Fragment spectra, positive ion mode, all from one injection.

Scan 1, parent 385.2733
- S, above 30% of base peak: 81.070 [C6H9+], 93.070 [C7H9+], 95.085 [C7H11+], 105.070 [C8H9+], 107.085 [C8H11+], 109.101 [C8H13+], 119.085 [C9H11+], 121.101 [C9H13+], 123.117 [C9H15+], 133.101 [C10H13+], 135.117 [C10H15+], 145.101 [C11H13+], 147.117 [C11H15+], 149.132 [C11H17+], 159.117 [C12H15+], 161.132 [C12H17+], 163.148 [C12H19+], 185.132 [C14H17+], 215.179 [C16H23+ (C9H14O3 lost)], 231.138 [C15H19O2+ (C10H18O lost)], 367.263 [C25H35O2+ (H2O lost)], 385.273 [C25H37O3+ precursor]
- M, 5-30%: 67.054 [C5H7+], 69.070 [C5H9+], 83.049 [C5H7O+], 123.080 [C8H11O+], 149.096 [C10H13O+], 151.075 [C9H11O2+], 157.101 [C12H13+], 171.117 [C13H15+], 173.132 [C13H17+], 201.127 [C14H17O+ (C11H20O2 lost)], 201.164 [C15H21+ (C10H16O3 lost)], 203.143 [C14H19O+ (C11H18O2 lost)], 213.127 [C15H17O+ (C10H20O2 lost)], 349.253 [C25H33O+ (2 H2O lost)]
Interpretation: The ion is C25H37O3+. It comes off at 5.5 min.

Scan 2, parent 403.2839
- S, above 30% of base peak: 81.070, 93.070, 95.085 [C7H11+], 105.070 [C8H9+], 107.085 [C8H11+], 109.101 [C8H13+], 119.085 [C9H11+], 121.101 [C9H13+], 133.101 [C10H13+], 135.117 [C10H15+], 145.101 [C11H13+], 147.117 [C11H15+], 149.132 [C11H17+], 159.117 [C12H15+], 161.132 [C12H17+], 367.263 [C25H35O2+ (2 H2O lost)], 385.273 [C25H37O3+ (H2O lost)], 386.196, 403.284 [C25H39O4+ precursor]
- M, 5-30%: 67.054, 69.070, 123.117, 149.096 [C10H13O+], 151.075 [C9H11O2+], 152.034, 163.148, 171.117 [C13H15+], 173.132 [C13H17+], 185.132 [C14H17+], 187.148 [C14H19+], 196.060, 201.127 [C14H17O+], 201.164 [C15H21+], 215.179 [C16H23+ (C9H16O4 lost)], 349.252 [C25H33O+ (3 H2O lost)], 358.200
Interpretation: Level 3: C25H38O4 | [M+H]+ | terpestacin or isomer | CC1=CCC2(C)C(=O)C(O)=C(C(C)CO)C2CC=C(C)C(O)CCC(C)=CCC1 The spectrum does not separate it from CC1=CCC2(C)C(=O)C(=O)C(=C(C)CO)C2CCC(C)C(O)CCC(C)=CCC1. Class: Organooxygen compounds. It comes off at 5.6 min.

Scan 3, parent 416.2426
- S, above 30% of base peak: 74.060 [C3H8NO+], 84.044 [C4H6NO+], 102.055 [C4H8NO2+], 119.085 [C9H11+], 120.065 [C4H10NO3+], 135.044 [C8H7O2+], 152.034 [C7H6NO3+], 157.101 [C12H13+], 173.132 [C13H17+], 188.055 [C7H10NO5+], 210.112 [C11H16NO3+], 213.164 [C16H21+], 229.195 [C17H25+ (C7H9NO5 lost)], 251.179 [C19H23+ (C5H11NO5 lost)], 271.206 [C19H27O+ (C5H7NO4 lost)], 370.237 [C23H32NO3+ (CH2O2 lost)], 398.232 [C24H32NO4+ (H2O lost)], 416.242 [C24H34NO5+ precursor]
- M, 5-30%: 81.070 [C6H9+], 105.070 [C8H9+], 107.085 [C8H11+], 159.117 [C12H15+], 161.132 [C12H17+], 166.086 [C9H12NO2+], 170.045 [C7H8NO4+], 197.132 [C15H17+], 199.148 [C15H19+], 201.164 [C15H21+], 211.148 [C16H19+], 217.158 [C15H21O+ (C9H13NO4 lost)], 227.179 [C17H23+ (C7H11NO5 lost)], 253.195 [C19H25+ (C5H9NO5 lost)], 269.190 [C19H25O+ (C5H9NO4 lost)], 279.174 [C20H23O+ (C4H11NO4 lost)], 297.185 [C20H25O2+ (C4H9NO3 lost)], 380.222 [C24H30NO3+ (2 H2O lost)]
Interpretation: C24H34NO5+; most likely C24H33NO5 as [M+H]+. No structure assigned. It comes off at 5.6 min.

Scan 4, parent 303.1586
- S, above 30% of base peak: 303.159 [C18H23O4+ precursor]
- M, 5-30%: 113.060 [C6H9O2+ (C12H14O2 lost)], 163.112 [C11H15O+ (C7H8O3 lost)], 181.049 [C9H9O4+ (C9H14 lost)], 248.104 [C14H16O4+•]
- W, below 5%: 67.054 [C5H7+], 69.070 [C5H9+], 79.054 [C6H7+], 81.070 [C6H9+], 93.070 [C7H9+], 95.085 [C7H11+], 105.070 [C8H9+ (C10H14O4 lost)], 107.085 [C8H11+ (C10H12O4 lost)], 109.101 [C8H13+ (C10H10O4 lost)], 133.101 [C10H13+ (C8H10O4 lost)], 135.117 [C10H15+ (C8H8O4 lost)], 149.096 [C10H13O+ (C8H10O3 lost)], 153.018 [C7H5O4+ (C11H18 lost)], 153.055 [C8H9O3+ (C10H14O lost)], 155.034 [C7H7O4+ (C11H16 lost)], 159.117 [C12H15+ (C6H8O4 lost)], 189.091 [C12H13O2+ (C6H10O2 lost)], 195.065 [C10H11O4+ (C8H12 lost)], 197.133 [C15H17+ (C3H6O4 lost)], 207.065 [C11H11O4+ (C7H12 lost)], 221.081 [C12H13O4+ (C6H10 lost)], 225.127 [C16H17O+ (C2H6O3 lost)], 234.088 [C13H14O4+•], 235.095, 247.096 [C14H15O4+ (C4H8 lost)], 249.108, 253.122 [C17H17O2+ (CH6O2 lost)], 257.153 [C17H21O2+ (CH2O2 lost)], 259.169 [C17H23O2+ (CO2 lost)], 285.149 [C18H21O3+ (H2O lost)], 285.185
Interpretation: The ion is C18H23O4+. It comes off at 5.6 min.

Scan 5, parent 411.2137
- S, above 30% of base peak: 271.167 [C16H24NaO2+ (C7H8O3 lost)], 411.214 [C23H32NaO5+ precursor]
- M, 5-30%: 83.010 [C2H4NaO2+], 105.070 [C8H9+], 147.117 [C11H15+], 163.036 [C7H8NaO3+], 351.193 [C21H28NaO3+ (C2H4O2 lost)]
- W, below 5%: 81.070, 85.065, 95.086 [C7H11+], 109.101 [C8H13+], 119.085 [C9H11+], 133.101, 189.164 [C14H21+], 211.147, 269.190 [C19H25O+ (C4H7NaO4 lost)], 272.170, 352.196, 371.220
Interpretation: C23H32NaO5+; most likely C23H32O5 as [M+Na]+. No structure assigned. It comes off at 5.6 min.

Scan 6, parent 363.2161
- S, above 30% of base peak: 123.044 [C7H7O2+], 223.169 [C14H23O2+ (C7H8O3 lost)], 309.185 [C21H25O2+ (3 H2O lost)], 327.195 [C21H27O3+ (2 H2O lost)], 345.205 [C21H29O4+ (H2O lost)], 363.215 [C21H31O5+ precursor]
- M, 5-30%: 81.070 [C6H9+], 95.049 [C6H7O+], 95.085 [C7H11+], 107.085 [C8H11+], 109.101 [C8H13+], 119.085 [C9H11+], 121.101 [C9H13+], 125.096 [C8H13O+], 141.055 [C7H9O3+], 145.101 [C11H13+], 147.117 [C11H15+], 159.117 [C12H15+], 185.096 [C13H13O+ (C8H18O4 lost)], 187.148 [C14H19+ (C7H12O5 lost)], 201.091 [C13H13O2+ (C8H18O3 lost)], 203.107 [C13H15O2+ (C8H16O3 lost)], 203.143 [C14H19O+ (C7H12O4 lost)], 205.159 [C14H21O+ (C7H10O4 lost)], 211.112, 219.102 [C13H15O3+ (C8H16O2 lost)], 221.117 [C13H17O3+ (C8H14O2 lost)], 221.153 [C14H21O2+ (C7H10O3 lost)], 229.122 [C15H17O2+ (C6H14O3 lost)], 247.132 [C15H19O3+ (C6H12O2 lost)], 281.190 [C20H25O+ (CH6O4 lost)], 291.174 [C21H23O+ (H8O4 lost)], 299.200 [C20H27O2+ (CH2O2 + H2O lost)], 317.210 [C20H29O3+ (CH2O2 lost)], 321.017, 346.209
Interpretation: C21H31O5+; most likely C21H30O5 as [M+H]+. No structure assigned. Class: Prenol lipids. It comes off at 5.6 min.
Possible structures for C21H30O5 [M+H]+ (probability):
Tricycloalternarene K, CC(CCCC(C)C1=CCC2(C)OC3=C(CC12)C(=O)CCC3O)C(=O)O: 0.08
CC(CCCC(C)C1=CCC2(C)OC3=C(CC12)C(=O)C(O)CC3)C(=O)O: 0.04
CC(C=O)=CCCC(C)C1=CCC(C)(O)C1CC1=C(O)CCC(O)C1=O: 0.03
not listed: 0.85

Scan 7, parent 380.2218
- S, above 30% of base peak: 380.222 [C24H30NO3+ precursor]
- M, 5-30%: 98.024 [C4H4NO2+], 109.065 [C7H9O+], 126.055 [C6H8NO2+], 138.055 [C7H8NO2+], 152.071 [C8H10NO2+], 155.085 [C12H11+], 156.065 [C7H10NO3+], 159.117 [C12H15+], 169.101 [C13H13+], 170.045, 170.081 [C8H12NO3+], 173.132 [C13H17+], 192.102 [C11H14NO2+ (C13H16O lost)], 211.096, 211.148 [C16H19+ (C8H11NO3 lost)], 223.112 [C16H15O+ (C8H15NO2 lost)], 225.163 [C17H21+ (C7H9NO3 lost)], 237.164 [C18H21+ (C6H9NO3 lost)], 238.171 [C18H22+•], 239.179 [C18H23+ (C6H7NO3 lost)], 251.179 [C19H23+ (C5H7NO3 lost)], 277.159 [C20H21O+ (C4H9NO2 lost)], 279.174 [C20H23O+ (C4H7NO2 lost)], 280.133 [C18H18NO2+ (C6H12O lost)], 291.174 [C21H23O+ (C3H7NO2 lost)], 305.153 [C21H21O2+ (C3H9NO lost)], 308.165 [C20H22NO2+ (C4H8O lost)], 336.195 [C22H26NO2+ (C2H4O lost)], 352.227 [C23H30NO2+ (CO lost)], 362.210
- W, below 5%: 70.065 [C4H8N+], 84.081 [C5H10N+], 109.101 [C8H13+], 201.164 [C15H21+ (C9H9NO3 lost)], 208.097 [C11H14NO3+ (C13H16 lost)]
Interpretation: The ion is C24H30NO3+. It comes off at 5.6 min.

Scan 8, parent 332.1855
- S, above 30% of base peak: 152.034 [C7H6NO3+ (C12H20O lost)], 163.148 [C12H19+ (C7H7NO4 lost)], 188.055, 304.190 [C18H26NO3+ (CO lost)], 332.186 [C19H26NO4+ precursor]
- M, 5-30%: 81.070 [C6H9+], 84.044 [C4H6NO+], 95.049 [C6H7O+], 95.086 [C7H11+], 102.055 [C4H8NO2+], 105.070 [C8H9+], 107.086 [C8H11+], 109.101 [C8H13+], 119.085 [C9H11+], 121.101 [C9H13+], 123.044 [C7H7O2+], 125.060 [C7H9O2+], 126.019 [C5H4NO3+], 133.101 [C10H13+ (C9H13NO4 lost)], 135.117 [C10H15+ (C9H11NO4 lost)], 141.055 [C7H9O3+ (C12H17NO lost)], 144.065 [C6H10NO3+ (C13H16O lost)], 145.101 [C11H13+ (C8H13NO4 lost)], 147.117 [C11H15+ (C8H11NO4 lost)], 149.132 [C11H17+ (C8H9NO4 lost)], 159.117 [C12H15+ (C7H11NO4 lost)], 161.132 [C12H17+ (C7H9NO4 lost)], 170.045 [C7H8NO4+ (C12H18 lost)], 189.127 [C13H17O+ (C6H9NO3 lost)], 268.047, 270.279, 286.058, 291.064, 313.216, 314.175 [C19H24NO3+ (H2O lost)], 315.197
Interpretation: The ion is C19H26NO4+. It comes off at 5.6 min.

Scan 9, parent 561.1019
- S, above 30% of base peak: 481.092 [C28H17O8+ (CH4O4 lost)], 497.086 [C28H17O9+ (CH2O2 + H2O lost)], 543.092 [C29H19O11+ (H2O lost)], 561.102 [C29H21O12+ precursor]
- M, 5-30%: 193.049 [C10H9O4+], 203.034 [C11H7O4+], 217.050 [C12H9O4+], 245.044 [C13H9O5+], 271.060 [C15H11O5+], 273.039 [C14H9O6+], 285.039 [C15H9O6+], 289.070 [C15H13O6+], 325.034 [C17H9O7+], 438.073, 451.083 [C27H15O7+ (C2H6O5 lost)], 453.099, 454.065, 457.092 [C26H17O8+ (C3H4O4 lost)], 465.059, 466.067, 469.092 [C27H17O8+ (C2H4O4 lost)], 471.107 [C27H19O8+ (C2H2O4 lost)], 475.101 [C26H19O9+ (C3H2O3 lost)], 479.077 [C28H15O8+ (CH6O4 lost)], 482.067, 483.070 [C27H15O9+ (C2H6O3 lost)], 487.103 [C27H19O9+ (C2H2O3 lost)], 498.090, 499.102 [C28H19O9+ (CH2O3 lost)], 507.070 [C29H15O9+ (3 H2O lost)], 515.097 [C28H19O10+ (CH2O2 lost)], 525.081 [C29H17O10+ (2 H2O lost)], 544.096
- W, below 5%: 177.054 [C10H9O3+], 220.094, 441.099
Interpretation: The ion is C29H21O12+. It comes off at 5.6 min.

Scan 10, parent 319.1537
- S, above 30% of base peak: 301.143 [C18H21O4+ (H2O lost)], 319.154 [C18H23O5+ precursor]
- M, 5-30%: 179.034 [C9H7O4+ (C9H16O lost)], 197.045 [C9H9O5+ (C9H14 lost)], 246.089 [C14H14O4+•], 257.154 [C17H21O2+ (CH2O3 lost)]
- W, below 5%: 79.054 [C6H7+], 95.049 [C6H7O+], 135.117, 153.018 [C7H5O4+ (C11H18O lost)], 155.034, 171.029 [C7H7O5+ (C11H16 lost)], 177.091 [C11H13O2+ (C7H10O3 lost)], 178.098, 201.127, 219.065 [C12H11O4+ (C6H12O lost)], 229.087, 229.159 [C16H21O+ (C2H2O4 lost)], 233.080, 245.080 [C14H13O4+ (C4H10O lost)], 247.094, 258.158, 264.099, 272.081, 283.133 [C18H19O3+ (2 H2O lost)], 302.146
Interpretation: The ion is C18H23O5+. May be an in-source fragment. It comes off at 5.6 min.

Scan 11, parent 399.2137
- S, above 30% of base peak: 177.052 [C8H10NaO3+], 245.151 [C14H22NaO2+ (C8H10O3 lost)], 399.214 [C22H32NaO5+ precursor]
- W, below 5%: 84.044, 102.055, 105.070 [C8H9+], 138.055, 152.034, 159.117, 161.132 [C12H17+], 166.086, 170.045, 173.132 [C13H17+], 178.055, 188.055, 192.102, 199.148, 201.164 [C15H21+ (C7H11NaO5 lost)], 210.112, 227.179 [C17H23+ (C5H9NaO5 lost)], 229.195 [C17H25+ (C5H7NaO5 lost)], 246.155, 304.154, 370.237, 371.240, 380.221
Interpretation: C22H32NaO5+; most likely C22H32O5 as [M+Na]+. No structure assigned. It comes off at 5.6 min.

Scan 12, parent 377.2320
- S, above 30% of base peak: 95.049 [C6H7O+], 95.085 [C7H11+], 123.044 [C7H7O2+], 155.070 [C8H11O3+], 205.159 [C14H21O+ (C8H12O4 lost)], 223.169 [C14H23O2+ (C8H10O3 lost)], 309.184 [C21H25O2+ (CH8O3 lost)], 327.195 [C21H27O3+ (CH6O2 lost)], 359.221 [C22H31O4+ (H2O lost)], 377.232 [C22H33O5+ precursor]
- M, 5-30%: 81.070 [C6H9+], 107.085 [C8H11+], 109.101 [C8H13+], 119.085 [C9H11+], 124.047, 125.060 [C7H9O2+], 125.096 [C8H13O+], 147.117 [C11H15+], 183.080 [C13H11O+ (C9H22O4 lost)], 185.096 [C13H13O+ (C9H20O4 lost)], 187.148 [C14H19+ (C8H14O5 lost)], 201.091 [C13H13O2+ (C9H20O3 lost)], 203.107 [C13H15O2+ (C9H18O3 lost)], 203.143 [C14H19O+ (C8H14O4 lost)], 211.112, 221.153 [C14H21O2+ (C8H12O3 lost)], 224.172, 233.117 [C14H17O3+ (C8H16O2 lost)], 235.133 [C14H19O3+ (C8H14O2 lost)], 281.190 [C20H25O+ (C2H8O4 lost)], 299.200 [C20H27O2+ (C2H6O3 lost)], 310.188, 328.198, 341.211 [C22H29O3+ (2 H2O lost)], 345.205 [C21H29O4+ (CH4O lost)], 360.225
Interpretation: The ion is C22H33O5+. Class: Prenol lipids. It comes off at 5.7 min.

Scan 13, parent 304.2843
- S, above 30% of base peak: 113.060 [C6H9O2+ (C11H29NO lost)], 304.284 [C17H38NO3+ precursor]
- M, 5-30%: 74.060 [C3H8NO+], 122.081 [C4H12NO3+ (C13H26 lost)], 256.263 [C16H34NO+ (CH4O2 lost)]
- W, below 5%: 56.050 [C3H6N+], 57.070 [C4H9+], 58.065 [C3H8N+], 60.045, 69.034, 71.086 [C5H11+], 86.060, 88.076 [C4H10NO+], 114.063, 118.086 [C5H12NO2+ (C12H26O lost)], 203.106, 257.267, 258.149, 260.128, 286.144, 286.274 [C17H36NO2+ (H2O lost)], 287.168
Interpretation: The ion is C17H38NO3+. Class: Organonitrogen compounds. It comes off at 5.7 min.

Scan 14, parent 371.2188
- S, above 30% of base peak: 163.036 [C7H8NaO3+], 210.112, 371.217 [C21H32NaO4+ precursor]
- M, 5-30%: 84.044, 105.070 [C8H9+], 129.055 [C6H9O3+], 135.044 [C8H7O2+], 138.055, 147.065 [C6H11O4+], 161.132 [C12H17+], 166.086, 173.132 [C13H17+ (C8H15NaO4 lost)], 187.148 [C14H19+ (C7H13NaO4 lost)], 192.102, 211.116, 227.179 [C17H23+ (C4H9NaO4 lost)], 230.160, 231.172 [C14H24NaO+ (C7H8O3 lost)]
- W, below 5%: 57.070 [C4H9+], 71.086 [C5H11+], 81.070 [C6H9+], 95.086 [C7H11+], 101.060 [C5H9O2+], 109.065 [C7H9O+], 109.101 [C8H13+], 111.044 [C6H7O2+], 119.085 [C9H11+], 152.071, 159.117 [C12H15+], 164.107, 180.065, 201.164 [C15H21+ (C6H11NaO4 lost)], 228.183, 229.156 [C14H22NaO+ (C7H10O3 lost)], 326.211, 331.037
Interpretation: C21H32NaO4+; most likely C21H32O4 as [M+Na]+. No structure assigned. It comes off at 5.7 min.

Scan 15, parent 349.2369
- S, above 30% of base peak: 81.070 [C6H9+], 95.049 [C6H7O+], 95.085 [C7H11+], 109.101 [C8H13+], 123.044 [C7H7O2+], 141.055 [C7H9O3+], 221.117 [C13H17O3+ (C8H16O lost)], 313.216 [C21H29O2+ (2 H2O lost)], 331.226 [C21H31O3+ (H2O lost)], 349.237 [C21H33O4+ precursor]
- M, 5-30%: 67.054 [C5H7+], 69.070 [C5H9+], 81.033 [C5H5O+], 85.065 [C5H9O+], 93.070 [C7H9+], 99.080 [C6H11O+], 107.085 [C8H11+], 119.086 [C9H11+], 121.101 [C9H13+], 133.101 [C10H13+], 135.117 [C10H15+], 147.117 [C11H15+], 149.132 [C11H17+], 161.096 [C11H13O+ (C10H20O3 lost)], 185.096 [C13H13O+ (C8H20O3 lost)], 189.164 [C14H21+ (C7H12O4 lost)], 191.179 [C14H23+ (C7H10O4 lost)], 203.107 [C13H15O2+ (C8H18O2 lost)], 209.190 [C14H25O+ (C7H8O3 lost)], 213.128, 225.128, 231.138 [C15H19O2+ (C6H14O2 lost)], 249.148 [C15H21O3+ (C6H12O lost)], 251.163 [C15H23O3+ (C6H10O lost)], 295.205 [C21H27O+ (3 H2O lost)], 330.214
Interpretation: The ion is C21H33O4+. Class: Prenol lipids. It comes off at 5.7 min.

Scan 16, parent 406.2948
- S, above 30% of base peak: 109.101 [C8H13+], 123.044 [C7H7O2+], 147.117 [C11H15+], 177.091 [C11H13O2+], 343.226 [C22H31O3+ (C2H9NO lost)]
- M, 5-30%: 67.054 [C5H7+], 69.070 [C5H9+], 81.070 [C6H9+], 93.070 [C7H9+], 95.049 [C6H7O+], 95.085 [C7H11+], 105.070 [C8H9+], 107.085 [C8H11+], 119.085 [C9H11+], 121.101 [C9H13+], 123.117 [C9H15+], 133.101 [C10H13+], 141.055 [C7H9O3+], 145.101 [C11H13+], 154.050 [C7H8NO3+], 155.070 [C8H11O3+], 159.117 [C12H15+], 169.050 [C8H9O4+], 187.148 [C14H19+], 189.164 [C14H21+], 210.112 [C11H16NO3+ (C13H24O lost)], 223.095, 229.157, 261.149 [C16H21O3+ (C8H19NO lost)], 267.173, 293.190 [C21H25O+ (C3H15NO3 lost)], 311.200 [C21H27O2+ (C3H13NO2 lost)], 329.210 [C21H29O3+ (C3H11NO lost)], 344.229, 369.203, 370.207
Interpretation: C24H40NO4+; most likely C24H36O4 as [M+NH4]+. No structure assigned. Class: Prenol lipids. It comes off at 5.7 min.

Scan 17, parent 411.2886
- S, above 30% of base peak: 85.065 [C5H9O+], 113.060 [C6H9O2+], 269.190 [C19H25O+ (C8H14O2 lost)], 411.292 [C27H39O3+ precursor]
- M, 5-30%: 67.054 [C5H7+], 145.101 [C11H13+], 147.117 [C11H15+], 159.117 [C12H15+], 199.148 [C15H19+], 211.148 [C16H19+], 251.179 [C19H23+ (C8H16O3 lost)], 270.193, 281.226 [C21H29+ (C6H10O3 lost)], 297.221 [C21H29O+ (C6H10O2 lost)], 299.236 [C21H31O+ (C6H8O2 lost)], 353.247 [C24H33O2+ (C3H6O lost)], 375.268 [C27H35O+ (2 H2O lost)], 393.278 [C27H37O2+ (H2O lost)]
- W, below 5%: 57.070, 71.049 [C4H7O+], 81.070, 95.049, 95.085 [C7H11+], 107.086, 119.085 [C9H11+], 121.101 [C9H13+], 123.080 [C8H11O+], 133.101 [C10H13+], 157.101, 169.101, 171.117, 173.132 [C13H17+], 187.148, 267.174, 394.281
Interpretation: The ion is C27H39O3+. Class: Steroids and steroid derivatives. It comes off at 5.7 min.

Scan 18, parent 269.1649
- S, above 30% of base peak: 148.076 [C9H10NO+ (piece *C(=O)c1ccc(N(C)C)cc1)], 269.165 [C17H21N2O+ precursor]
- M, 5-30%: 254.141 [C16H18N2O+•]
- W, below 5%: 149.079, 210.091 [C14H12NO+ (C3H9N lost)]
Interpretation: [M+H]+, C17H20N2O, c1(C(=O)c2ccc(N(C)C)cc2)ccc(N(C)C)cc1, Michler`s ketone [level 2]. Belongs to Benzene and substituted derivatives. It comes off at 5.7 min.

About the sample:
Organism: Alternaria
MS platform: Q Exactive
Study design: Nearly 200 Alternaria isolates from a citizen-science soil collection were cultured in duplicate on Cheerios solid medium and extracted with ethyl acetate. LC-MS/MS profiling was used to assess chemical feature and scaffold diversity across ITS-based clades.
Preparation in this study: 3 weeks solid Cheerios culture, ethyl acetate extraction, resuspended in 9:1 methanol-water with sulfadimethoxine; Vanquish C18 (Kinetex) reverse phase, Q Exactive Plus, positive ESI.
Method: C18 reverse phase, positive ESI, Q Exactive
Time: 3 weeks
Extract: ethyl acetate
Material: fungal culture extract
Title: Chemical and Genetic Fungal Diversity
